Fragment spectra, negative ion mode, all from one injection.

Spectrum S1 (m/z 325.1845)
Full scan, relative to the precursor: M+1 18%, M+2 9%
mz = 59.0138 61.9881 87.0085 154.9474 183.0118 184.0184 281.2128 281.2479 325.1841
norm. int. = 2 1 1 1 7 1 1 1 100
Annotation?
Tentative composition C18H29O3S-. Class: Benzene and substituted derivatives. It comes off at 9.3 min. Energy setting: 30.
Peaks:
- 325.1841 C18H29O3S- precursor
- 281.2128 C17H29O3- loss of CS
- 183.0118 C8H7O3S-
- 87.0085 C3H3O3-
- 59.0138 C2H3O2-

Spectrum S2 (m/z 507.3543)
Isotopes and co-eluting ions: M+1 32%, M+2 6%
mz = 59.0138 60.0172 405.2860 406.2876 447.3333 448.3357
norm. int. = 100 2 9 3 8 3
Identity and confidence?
Level 4: C26H51O9-. It comes off at 9.3 min. Energy setting: 30.
Peaks:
- 447.3333 C24H47O7- loss of C2H4O2
- 405.2860 C21H41O7-
- 59.0138 C2H3O2-

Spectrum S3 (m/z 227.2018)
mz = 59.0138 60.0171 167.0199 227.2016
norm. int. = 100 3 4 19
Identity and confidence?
Likely formula C14H28O2 ([M-H]-, ion C14H27O2-). It comes off at 9.3 min. Energy setting: 30.
Possible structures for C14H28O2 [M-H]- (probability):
- Dodecyl acetate, CCCCCCCCCCCCOC(C)=O: 0.45
- not listed: 0.55
Peaks:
- 227.2016 C14H27O2- precursor
- 59.0138 C2H3O2-

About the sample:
Source: Homo sapiens
Instrument: Thermo Q Exactive Orbitrap
Clinical group: healthy control
Material: blood serum
Sample: sample source: Blood serum; treatment: C; chromatography: Reversed phase; ACQUITY UPLC BEH C18 (50 x 2.1 mm, 1.7 µm)
Dataset: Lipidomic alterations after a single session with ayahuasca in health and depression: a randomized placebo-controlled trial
